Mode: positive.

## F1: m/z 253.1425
INTENSE at m/z 221.1166 [C13H17O3+ (loss of CH4O)]; 193.1216 [C12H17O2+ (loss of C2H4O2)].
MODERATE at m/z 253.1425 [C14H21O4+ (precursor)]; 165.0542 [C9H9O3+ (loss of C5H12O)]; 137.0592 [C8H9O2+]; 115.0386 [C5H7O3+].
FAINT at m/z 239.1268; 175.1111; 165.1269; 151.1112; 147.1164; 133.1006; 125.0593; 121.1007; 109.1008; 95.0852; 83.0854 [C6H11+]; 81.0698.
Identity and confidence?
Composition C14H21O4+; not identified further. Eluted at 5.4 min.

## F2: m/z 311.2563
INTENSE at m/z 293.2468 [C19H33O2+ (loss of H2O)]; 279.2311; 169.1583; 135.1165 [C10H15+]; 123.1165 [C9H15+]; 121.1008 [C9H13+]; 109.1010 [C8H13+]; 107.0852 [C8H11+]; 97.0645 [C6H9O+]; 95.0853 [C7H11+]; 93.0697 [C7H9+]; 83.0855 [C6H11+]; 81.0698 [C6H9+].
MODERATE at m/z 251.2356; 181.0855; 149.1321 [C11H17+]; 97.1010 [C7H13+]; 85.1011 [C6H13+].
What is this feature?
Level 3: related to FA 20:2, with +O -CH2 (+1.9793 Da). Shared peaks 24, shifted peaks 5. Ion C19H35O3+, neutral C19H34O3. Treat the relationship as a lead only. Eluted at 5.7 min.

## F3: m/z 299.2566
INTENSE at m/z 263.2358 [C18H31O+ (loss of 2 H2O)]; 245.2256 [C18H29+ (loss of 3 H2O)]; 215.1061; 133.1006 [C10H13+]; 127.1113 [C8H15O+]; 123.1164 [C9H15+]; 121.1008 [C9H13+]; 113.0956 [C7H13O+]; 111.1165 [C8H15+]; 109.1009 [C8H13+]; 97.1009 [C7H13+]; 95.0852 [C7H11+]; 85.1010 [C6H13+]; 83.0854 [C6H11+]; 81.0698 [C6H9+].
MODERATE at m/z 137.1320 [C10H17+]; 135.1163 [C10H15+]; 93.0696 [C7H9+].
Identity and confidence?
Composition C18H35O3+; not identified further. Eluted at 5.8 min.

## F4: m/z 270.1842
INTENSE at m/z 270.1840 [C18H24NO+ (precursor)]; 214.1582 [C15H20N+ (loss of C3H4O)].
MODERATE at m/z 212.1427 [C15H18N+ (loss of C3H6O)]; 172.1115 [C12H14N+ (loss of C6H10O)].
FAINT at m/z 186.1270; 144.0803; 120.0439.
What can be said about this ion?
C18H24NO+; most likely C18H23NO as [M+H]+. No structure assigned. Class: Indoles and derivatives. Eluted at 5.6 min.

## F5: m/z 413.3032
INTENSE at m/z 413.3062 [C27H41O3+ (precursor)].
MODERATE at m/z 395.2928 [C27H39O2+ (loss of H2O)]; 367.2990 [C26H39O+ (loss of CH2O2)]; 321.2592; 277.2155 [C18H29O2+]; 175.1111 [C12H15O+]; 161.0962 [C11H13O+]; 135.1164 [C10H15+]; 121.1006 [C9H13+]; 119.0849 [C9H11+]; 109.1010 [C8H13+]; 107.0853 [C8H11+]; 97.1006 [C7H13+]; 95.0853 [C7H11+]; 91.0540 [C7H7+]; 81.0699 [C6H9+].
FAINT at m/z 173.0953 [C12H13O+]; 163.1106 [C11H15O+].
Best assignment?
C27H41O3+; most likely C27H40O3 as [M+H]+. No structure assigned. Class: Steroids and steroid derivatives. Eluted at 6.0 min.
Chance of each structure for C27H40O3 [M+H]+: CC(CCCC(C)C1CCC2C3C=CC4=CC(=O)CCC4(C)C3CCC12C)C(=O)O (in silico) 15%; COC(=O)CCCCC(C)C1CCC2C3C=CC4=CC(=O)CCC4(C)C3CCC12C 4%; something else 81%

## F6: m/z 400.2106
INTENSE at m/z 233.1165 [C14H17O3+]; 133.0643 [C9H9O+]; 83.0490 [C5H7O+].
FAINT at m/z 372.0273; 347.2932; 151.0750; 137.1321; 113.0592 [C6H9O2+]; 109.1007; 105.0697; 95.0852; 81.0697.
What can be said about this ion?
Composition C23H30NO5+; not identified further. Class: Benzene and substituted derivatives. Eluted at 5.6 min.

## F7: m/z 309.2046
INTENSE at m/z 253.1426 [C14H21O4+ (loss of C4H8)]; 221.1167 [C13H17O3+ (loss of C5H12O)]; 193.1217 [C12H17O2+].
MODERATE at m/z 165.0543 [C9H9O3+]; 137.0593 [C8H9O2+]; 115.0387 [C5H7O3+]; 109.1008 [C8H13+]; 95.0853 [C7H11+].
FAINT at m/z 239.1271; 175.1112; 159.1165; 135.1163; 133.1006; 123.1164; 121.1007; 85.0283; 83.0854 [C6H11+]; 81.0698.
Annotation?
C18H29O4+; most likely C18H28O4 as [M+H]+. No structure assigned. Eluted at 5.5 min.

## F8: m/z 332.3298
INTENSE at m/z 332.3300 [C23H42N+ (precursor)]; 240.2678 [C16H34N+ (loss of C7H8)]; 91.0540 [C7H7+].
FAINT at m/z 169.0854; 149.0592; 119.0850 [C9H11+]; 95.0852; 81.0697.
What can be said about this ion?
Composition C23H42N+; not identified further. Class: Benzene and substituted derivatives. Eluted at 5.7 min.

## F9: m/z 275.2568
INTENSE at m/z 107.0700 [C4H11O3+]; 89.0595; 85.1011 [C6H13+].
FAINT at m/z 257.2256; 201.1619; 161.1321; 149.1318; 147.1161; 135.1163; 121.1010; 117.0907; 109.1009; 99.1164; 97.1009; 95.0852; 83.0856.
Which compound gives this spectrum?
Composition C16H35O3+; not identified further. Class: Organooxygen compounds. Eluted at 5.8 min.

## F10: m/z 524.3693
INTENSE at m/z 184.0728 [C5H15NO4P+]; 104.1067 [C5H14NO+].
MODERATE at m/z 524.3696 [C26H55NO7P+ (precursor)]; 506.3588 [C26H53NO6P+ (loss of H2O)]; 124.9995 [C2H6O4P+]; 86.0963 [C5H12N+].
FAINT at m/z 341.3042; 258.1093.
What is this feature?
lysophosphatidylcholine; LPC 18:0; C26H54NO7P; [M+H]+. Eluted at 5.6 min.

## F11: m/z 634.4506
INTENSE at m/z 291.2307 [C19H31O2+]; 247.2049 [C17H27O+]; 133.0855 [C6H13O3+]; 89.0595 [C4H9O2+].
MODERATE at m/z 617.4243 [C33H61O10+ (loss of NH3)]; 335.2572 [C21H35O3+]; 209.1167 [C12H17O3+]; 177.1118 [C8H17O4+]; 165.0906 [C10H13O2+]; 149.0958 [C10H13O+]; 147.0800 [C10H11O+]; 131.0699 [C6H11O3+]; 121.0644 [C8H9O+]; 87.0439 [C4H7O2+]; 85.1011 [C6H13+].
FAINT at m/z 634.4505 [C33H64NO10+ (precursor)]; 491.2845 [C24H43O10+]; 163.1113 [C11H15O+].
Annotation?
[M+NH4]+ of Nonoxynol-9 (C33H60O10); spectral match. CCCCCCCCCc1ccc(OCCOCCOCCOCCOCCOCCOCCOCCOCCO)cc1. Compound class: Benzenoids / Phenol ethers. Eluted at 5.6 min.

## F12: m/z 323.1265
INTENSE at m/z 323.1266 [C20H19O4+ (precursor)].
MODERATE at m/z 295.1317 [C19H19O3+ (loss of CO)]; 281.1160 [C18H17O3+ (loss of C2H2O)]; 278.1294 [C19H18O2+•]; 253.1213 [C17H17O2+ (loss of C3H2O2)]; 95.0853 [C7H11+].
FAINT at m/z 305.2459; 280.1079 [C18H16O3+•]; 267.1367 [C18H19O2+ (loss of C2O2)]; 264.1134 [C18H16O2+•]; 225.0909 [C15H13O2+ (loss of C5H6O2)]; 135.1162; 123.1165; 121.1008 [C9H13+]; 109.1009 [C8H13+]; 107.0853 [C8H11+]; 83.0855 [C6H11+]; 81.0698 [C6H9+].
Annotation?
Composition C20H19O4+; not identified further. Eluted at 5.6 min.

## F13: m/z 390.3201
INTENSE at m/z 355.2834 [C21H39O4+ (loss of H2O + NH3)].
MODERATE at m/z 299.2569 [C18H35O3+ (loss of C3H9NO2)]; 281.2467 [C18H33O2+]; 263.2359 [C18H31O+]; 253.2520 [C17H33O+]; 245.2256 [C18H29+]; 141.1269 [C9H17O+]; 133.1007 [C10H13+]; 123.1164 [C9H15+]; 111.1165 [C8H15+]; 109.1009 [C8H13+]; 97.1009 [C7H13+]; 95.0853 [C7H11+]; 83.0854 [C6H11+]; 81.0698 [C6H9+].
FAINT at m/z 155.1427 [C10H19O+]; 121.1008 [C9H13+]; 107.0853 [C8H11+].
Best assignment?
Composition C21H44NO5+; not identified further. Eluted at 5.5 min.

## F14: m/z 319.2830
INTENSE at m/z 151.0961 [C6H15O4+]; 89.0595.
MODERATE at m/z 263.0457; 133.0855; 107.0700 [C4H11O3+]; 85.1010 [C6H13+].
FAINT at m/z 123.1165; 121.1005; 111.1167 [C8H15+]; 109.1008; 99.1166 [C7H15+]; 97.1009 [C7H13+]; 95.0853; 83.0854; 81.0697.
Which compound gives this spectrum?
Formula C18H38O4, ion [M+H]+. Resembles Triethylene Glycol Monododecyl Ether (C(O)COCCOCCOCCCCCCCCCCCC) but not peak for peak; possibly an isomer. Chain isomers are possible. Eluted at 5.8 min.

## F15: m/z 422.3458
INTENSE at m/z 387.3098 [C22H43O5+ (loss of H2O + NH3)]; 313.2725 [C19H37O3+]; 131.0698 [C6H11O3+]; 95.0852 [C7H11+].
MODERATE at m/z 239.2362; 123.1165 [C9H15+]; 109.1008 [C8H13+]; 97.1010 [C7H13+]; 85.1011 [C6H13+]; 83.0855 [C6H11+]; 81.0699 [C6H9+]; 75.0442 [C3H7O2+].
FAINT at m/z 381.2213; 257.2473; 111.1168; 89.0596; 87.0439; 85.0646.
What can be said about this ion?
C22H48NO6+; most likely C22H44O6 as [M+NH4]+. No structure assigned. Class: Glycerolipids. Eluted at 6.0 min.
Chance of each structure for C22H44O6 [M+NH4]+: [3-(2,3-dihydroxypropoxy)-2-hydroxypropyl] hexadecanoate, CCCCCCCCCCCCCCCC(=O)OCC(O)COCC(O)CO 44%; CC(C)CCCCCCCCCCCCC(=O)OCC(O)COCC(O)CO 5%; [2-(2,3-dihydroxypropoxy)-3-hydroxypropyl] hexadecanoate, CCCCCCCCCCCCCCCC(=O)OCC(CO)OCC(O)CO 4%; CCCCCCCCCCCCCCCC(=O)OC(CO)COCC(O)CO (in silico) 3%; something else 44%

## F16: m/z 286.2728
INTENSE at m/z 269.2466 [C17H33O2+ (loss of NH3)]; 233.2258 [C17H29+ (loss of 2 H2O + NH3)]; 191.1790 [C14H23+ (loss of C3H13NO2)]; 163.1479; 149.1322 [C11H17+]; 137.1320 [C10H17+]; 127.1114 [C8H15O+]; 123.1165 [C9H15+]; 121.1009 [C9H13+]; 109.1009 [C8H13+]; 95.0854 [C7H11+]; 83.0854 [C6H11+].
MODERATE at m/z 244.1271; 177.1635; 135.1163 [C10H15+]; 111.1165 [C8H15+]; 106.0649; 76.0757.
Which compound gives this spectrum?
Composition C17H36NO2+; not identified further. Eluted at 5.4 min.

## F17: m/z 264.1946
INTENSE at m/z 264.1950 [C16H26NO2+ (precursor)]; 152.0703 [C8H10NO2+].
MODERATE at m/z 137.0467 [C7H7NO2+•].
FAINT at m/z 134.0593; 108.0807; 93.0571.
Which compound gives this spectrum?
C16H26NO2+; most likely C16H25NO2 as [M+H]+. No structure assigned. Class: Benzene and substituted derivatives. Eluted at 5.8 min.
Chance of each structure for C16H25NO2 [M+H]+: 2-ethylhexyl 4-(methylamino)benzoate, CCCCC(CC)COC(=O)c1ccc(NC)cc1 30%; octan-2-yl 4-(methylamino)benzoate, CCCCCCC(C)OC(=O)c1ccc(NC)cc1 8%; something else 62%

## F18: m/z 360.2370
INTENSE at m/z 157.0128 [C6H5O5+]; 139.0022.
MODERATE at m/z 213.0752.
FAINT at m/z 324.3614; 319.2060; 163.0745; 111.0073; 95.0852.
Annotation?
Composition C18H34NO6+; not identified further. Another ion of the same compound would help confirm this. Eluted at 5.8 min.

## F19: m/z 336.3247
INTENSE at m/z 336.3234 [C22H42NO+ (precursor)]; 319.2986 [C22H39O+ (loss of NH3)]; 301.2876 [C22H37+ (loss of H2O + NH3)]; 135.1165 [C10H15+]; 133.1008 [C10H13+]; 123.1164 [C9H15+]; 121.1008 [C9H13+]; 109.1009 [C8H13+]; 97.1010 [C7H13+]; 95.0853 [C7H11+]; 83.0854 [C6H11+]; 81.0698 [C6H9+].
MODERATE at m/z 161.1322 [C12H17+]; 149.1322 [C11H17+]; 147.1163 [C11H15+]; 119.0852 [C9H11+]; 107.0853 [C8H11+]; 93.0696 [C7H9+].
What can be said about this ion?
C22H42NO+; most likely C22H41NO as [M+H]+. No structure assigned. Eluted at 5.9 min.

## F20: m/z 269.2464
INTENSE at m/z 191.1789 [C14H23+ (loss of C3H10O2)]; 149.1321; 137.1321 [C10H17+]; 123.1165 [C9H15+]; 109.1009 [C8H13+]; 95.0853 [C7H11+]; 83.0854 [C6H11+].
MODERATE at m/z 269.2467 [C17H33O2+ (precursor)]; 233.2258 [C17H29+ (loss of 2 H2O)]; 163.1477; 151.1477 [C11H19+]; 135.1164 [C10H15+]; 127.1114 [C8H15O+]; 121.1009 [C9H13+]; 111.1166 [C8H15+]; 107.0853 [C8H11+]; 97.1010 [C7H13+]; 81.0698 [C6H9+].
Annotation?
Composition C17H33O2+; not identified further. Eluted at 5.4 min.

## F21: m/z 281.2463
INTENSE at m/z 281.2466 [C18H33O2+ (precursor)]; 149.1322 [C11H17+]; 147.1165 [C11H15+]; 133.1007 [C10H13+]; 123.1164 [C9H15+]; 121.1009 [C9H13+]; 111.1165 [C8H15+]; 109.1009 [C8H13+]; 107.0852 [C8H11+]; 99.0802 [C6H11O+]; 97.1009 [C7H13+]; 95.0853 [C7H11+]; 83.0854 [C6H11+]; 81.0698 [C6H9+].
MODERATE at m/z 245.2256 [C18H29+ (loss of 2 H2O)]; 135.1164 [C10H15+]; 119.0852 [C9H11+]; 93.0696 [C7H9+].
What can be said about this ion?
Composition C18H33O2+; not identified further. Class: Fatty Acyls. Eluted at 5.7 min.

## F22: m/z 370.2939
INTENSE at m/z 227.1273 [C12H19O4+]; 165.0906 [C10H13O2+]; 121.0644 [C8H9O+]; 89.0595.
MODERATE at m/z 139.0750 [C8H11O2+]; 133.0855; 93.0696 [C7H9+]; 86.0599; 85.1011 [C6H13+].
FAINT at m/z 209.1167; 183.1011; 147.0800 [C10H11O+]; 127.1477; 120.0884; 119.0852 [C9H11+]; 95.0853; 95.0489; 91.0538.
What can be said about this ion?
Composition C21H40NO4+; not identified further. Class: Phenol ethers. Eluted at 5.6 min.

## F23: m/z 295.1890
INTENSE at m/z 295.1879 [C17H27O4+ (precursor)]; 277.2511; 263.1628 [C16H23O3+ (loss of CH4O)]; 259.2415; 239.1642 [C14H23O3+ (loss of C3H4O)]; 179.1060 [C11H15O2+]; 165.0905 [C10H13O2+]; 137.0958 [C9H13O+]; 127.0150; 123.1163 [C9H15+]; 121.1007 [C9H13+]; 109.1010 [C8H13+]; 98.9838; 95.0852 [C7H11+]; 83.0855 [C6H11+]; 81.0698 [C6H9+].
MODERATE at m/z 149.1324 [C11H17+]; 135.1164 [C10H15+].
What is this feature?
Composition C17H27O4+; not identified further. Eluted at 5.7 min.

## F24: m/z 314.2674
INTENSE at m/z 297.2412 [C18H33O3+ (loss of NH3)]; 279.2308 [C18H31O2+ (loss of H2O + NH3)]; 169.1582 [C11H21O+]; 95.0853 [C7H11+].
MODERATE at m/z 261.2205 [C18H29O+ (loss of 2 H2O + NH3)]; 243.2101 [C18H27+ (loss of H9NO3)]; 155.1425 [C10H19O+]; 149.0956 [C10H13O+]; 135.0800 [C9H11O+]; 121.1008 [C9H13+]; 109.1009 [C8H13+]; 107.0852 [C8H11+]; 95.0488 [C6H7O+]; 93.0696 [C7H9+]; 85.1010 [C6H13+]; 81.0698 [C6H9+].
FAINT at m/z 135.1163 [C10H15+]; 119.0851 [C9H11+].
Best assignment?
C18H36NO3+; most likely C18H32O3 as [M+NH4]+. No structure assigned. Eluted at 5.7 min.

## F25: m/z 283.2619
INTENSE at m/z 265.2516 [C18H33O+ (loss of H2O)]; 247.2413 [C18H31+ (loss of 2 H2O)]; 177.1633; 163.1478; 149.1321 [C11H17+]; 137.1321 [C10H17+]; 135.1164 [C10H15+]; 123.1164 [C9H15+]; 121.1009 [C9H13+]; 111.1166 [C8H15+]; 109.1009 [C8H13+]; 107.0852 [C8H11+]; 97.1009 [C7H13+]; 95.0853 [C7H11+]; 93.0696 [C7H9+]; 85.1011 [C6H13+]; 83.0854 [C6H11+]; 81.0698 [C6H9+].
Annotation?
C18H35O2+; most likely C18H34O2 as [M+H]+. No structure assigned. Eluted at 5.6 min.

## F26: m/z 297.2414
INTENSE at m/z 183.1374 [C11H19O2+].
MODERATE at m/z 279.2308 [C18H31O2+ (loss of H2O)]; 251.2361 [C17H31O+ (loss of CH2O2)]; 169.1582 [C11H21O+]; 153.1270 [C10H17O+]; 141.1269 [C9H17O+]; 135.1164 [C10H15+]; 121.1008 [C9H13+]; 109.1009 [C8H13+]; 107.0852 [C8H11+]; 95.0853 [C7H11+]; 93.0697 [C7H9+]; 83.0854 [C6H11+]; 81.0698 [C6H9+].
FAINT at m/z 261.2204 [C18H29O+ (loss of 2 H2O)]; 123.1164 [C9H15+]; 119.0852; 97.1009.
What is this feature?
Composition C18H33O3+; not identified further. Eluted at 5.6 min.

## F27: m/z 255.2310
INTENSE at m/z 255.2311 [C16H31O2+ (precursor)]; 219.2105 [C16H27+ (loss of 2 H2O)]; 123.1166 [C9H15+]; 121.1008 [C9H13+]; 109.1009 [C8H13+]; 95.0853 [C7H11+]; 83.0854 [C6H11+]; 81.0698 [C6H9+].
MODERATE at m/z 237.2198 [C16H29O+ (loss of H2O)]; 214.2162; 163.1478; 149.1321; 137.1322 [C10H17+]; 135.1163 [C10H15+]; 107.0853 [C8H11+]; 99.0802 [C6H11O+]; 97.1009 [C7H13+]; 93.0697 [C7H9+].
Which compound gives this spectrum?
Composition C16H31O2+; not identified further. Eluted at 5.4 min.

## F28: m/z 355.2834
INTENSE at m/z 355.2828 [C21H39O4+ (precursor)]; 299.2568 [C18H35O3+ (loss of C3H4O)]; 231.0774; 175.0148; 141.1269 [C9H17O+]; 123.1164 [C9H15+]; 109.1009 [C8H13+]; 97.1009 [C7H13+]; 95.0853 [C7H11+]; 83.0854 [C6H11+]; 81.0698 [C6H9+].
MODERATE at m/z 263.2360 [C18H31O+ (loss of C3H8O3)]; 253.2516 [C17H33O+]; 245.2258 [C18H29+]; 133.1008 [C10H13+]; 121.1007 [C9H13+]; 111.1166 [C8H15+]; 107.0852 [C8H11+].
Annotation?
Composition C21H39O4+; not identified further. Eluted at 5.4 min.

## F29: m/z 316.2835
INTENSE at m/z 299.2570 [C18H35O3+ (loss of NH3)]; 281.2460 [C18H33O2+ (loss of H2O + NH3)]; 263.2361 [C18H31O+ (loss of 2 H2O + NH3)]; 245.2258 [C18H29+ (loss of H9NO3)]; 141.1269 [C9H17O+]; 123.1164 [C9H15+]; 111.1165 [C8H15+]; 109.1009 [C8H13+]; 97.1009 [C7H13+]; 95.0852 [C7H11+]; 83.0855 [C6H11+]; 81.0699 [C6H9+].
MODERATE at m/z 288.2307; 253.2522 [C17H33O+ (loss of CH5NO2)]; 155.1425 [C10H19O+]; 133.1008 [C10H13+]; 121.1004 [C9H13+]; 107.0853 [C8H11+].
Best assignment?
Composition C18H38NO3+; not identified further. Class: Fatty Acyls. Eluted at 5.8 min.

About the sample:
Sample origin: Homo sapiens
Instrument: Q Exactive
Material: tooth powder
Extract: methanol-water (1:1)
Method: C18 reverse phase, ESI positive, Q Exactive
Clinical group: no disease reported
Project: phase2 1000 teeth
Keywords: Teeth, Stains
